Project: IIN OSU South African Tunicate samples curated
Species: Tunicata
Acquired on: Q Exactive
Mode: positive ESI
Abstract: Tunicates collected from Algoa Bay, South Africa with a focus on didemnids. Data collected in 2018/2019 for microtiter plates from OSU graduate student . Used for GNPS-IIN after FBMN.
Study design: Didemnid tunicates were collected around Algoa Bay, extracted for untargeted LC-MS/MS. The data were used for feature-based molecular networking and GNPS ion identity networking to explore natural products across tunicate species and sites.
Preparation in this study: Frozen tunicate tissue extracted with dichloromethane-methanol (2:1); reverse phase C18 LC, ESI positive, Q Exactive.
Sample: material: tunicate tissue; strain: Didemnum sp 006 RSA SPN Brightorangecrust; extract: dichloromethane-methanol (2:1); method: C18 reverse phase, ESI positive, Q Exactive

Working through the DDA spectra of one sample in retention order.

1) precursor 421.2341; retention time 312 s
strong (>30%): 421.2337 [C18H39NaO7P+ precursor]
medium (5-30%): 146.9817 [C2H5NaO4P+] 177.0884 321.1433 [C12H27NaO6P+]
weak (<5%): 134.0701 141.0887 [C6H14NaO2+] 155.0105 203.0440 [C6H13NaO4P+] 221.0551 [C6H15NaO5P+] 261.1463 267.1358 [C11H24O5P+] 311.1616 [C13H28O6P+] 329.1721 [C13H30O7P+ (loss of C5H9Na)] 363.1925 393.2401
-> Composition C18H39NaO7P+; not identified further. Class: Organic phosphoric acids and derivatives.

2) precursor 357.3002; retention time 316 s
strong (>30%): 81.0701 [C6H9+] 83.0855 [C6H11+] 95.0854 [C7H11+] 109.1011 [C8H13+] 125.0958 [C8H13O+] 265.2524 [C18H33O+ (loss of C3H8O3)]
medium (5-30%): 85.1011 [C6H13+] 93.0698 [C7H9+] 97.1009 [C7H13+] 107.0853 [C8H11+] 113.0959 [C7H13O+] 121.1010 [C9H13+] 135.1165 [C10H15+] 149.1323 [C11H17+] 163.1476 [C12H19+] 247.2418 [C18H31+] 283.2640 [C18H35O2+ (loss of C3H6O2)] 357.3008 [C21H41O4+ precursor]
-> Ion C21H41O4+, likely [M+H]+ of C21H40O4; structure open. Class: Glycerolipids.

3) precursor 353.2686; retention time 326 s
strong (>30%): 165.1273 [C11H17O+] 317.2478 [C21H33O2+ (loss of 2 H2O)] 335.2581 [C21H35O3+ (loss of H2O)]
medium (5-30%): 81.0703 [C6H9+] 95.0855 [C7H11+] 99.0807 [C6H11O+] 105.0700 [C8H9+] 109.0648 109.1013 [C8H13+] 119.0856 [C9H11+] 133.1013 [C10H13+] 135.1168 [C10H15+] 147.1166 [C11H15+] 163.1121 [C11H15O+] 175.1479 [C13H19+] 209.1904 279.1947 [C17H27O3+ (loss of C4H10O)] 289.2527 [C20H33O+ (loss of CH2O2 + H2O)]
-> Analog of FA 18:2;O; mass difference +56.0262, +C3H4O. Formula C21H36O4, [M+H]+. The scaffold is a hypothesis.

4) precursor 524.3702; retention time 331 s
strong (>30%): 104.1071 [C5H14NO+] 184.0733 [C5H15NO4P+]
medium (5-30%): 86.0966 [C5H12N+] 124.9995 [C2H6O4P+] 506.3612 [C26H53NO6P+ (loss of H2O)] 524.3712 [C26H55NO7P+ precursor]
-> lysophosphatidylcholine; LPC 18:0; C26H54NO7P; [M+H]+.

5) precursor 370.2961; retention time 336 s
strong (>30%): 121.0648 [C8H9O+] 165.0910 [C10H13O2+] 227.1278 [C12H19O4+]
medium (5-30%): 85.1013 [C6H13+] 89.0597 93.0699 [C7H9+] 133.0859 139.0752 [C8H11O2+]
weak (<5%): 147.0807 209.1176
-> Ion C21H40NO4+, likely [M+NH4]+ of C21H36O4; structure open.
Possible structures for C21H36O4 [M+NH4]+ (probability): CCCCCCC(C)(C)c1ccc(OCCOCCOCCO)cc1 (29%); other (71%)

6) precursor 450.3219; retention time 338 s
strong (>30%): 173.1325 [C13H17+] 255.2108 [C19H27+]
medium (5-30%): 133.0858 185.1325 [C14H17+] 327.2318
-> Composition C26H44NO5+; not identified further. Class: Prenol lipids.

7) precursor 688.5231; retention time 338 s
strong (>30%): 89.0597 [C4H9O2+] 133.0859 [C6H13O3+]
medium (5-30%): 85.1013 [C6H13+] 87.0441 [C4H7O2+] 97.1013 [C7H13+] 117.0911 [C6H13O2+] 177.1121 [C8H17O4+] 257.2473 [C16H33O2+]
weak (<5%): 99.1167 [C7H15+] 111.1165 [C8H15+] 301.2744 [C18H37O3+] 311.2574 671.4957 [C34H71O12+ (loss of NH3)]
-> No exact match. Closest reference: Polidocanol, CCCCCCCCCCCCOCCOCCOCCOCCOCCOCCOCCOCCOCCO ([M+NH4]+ 600.4681), shifted by +88.0524 (+C4H8O2). That gives C34H70O12 ([M+NH4]+). The link is tentative.

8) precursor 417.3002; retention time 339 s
strong (>30%): 399.2892 [C26H39O3+ (loss of H2O)] 417.3004 [C26H41O4+ precursor]
medium (5-30%): 81.0698 [C6H9+] 95.0855 [C7H11+] 105.0701 [C8H9+] 107.0854 [C8H11+] 109.1010 [C8H13+] 111.1168 [C8H15+] 145.1010 [C11H13+] 203.1795 [C15H23+] 225.1642 [C17H21+] 253.1593 271.1696 [C18H23O2+] 313.2513 [C22H33O+] 357.2789 [C24H37O2+ (loss of C2H4O2)] 381.2784 [C26H37O2+ (loss of 2 H2O)]
weak (<5%): 119.0857 [C9H11+] 135.0801 [C9H11O+]
-> Composition C26H41O4+; not identified further.
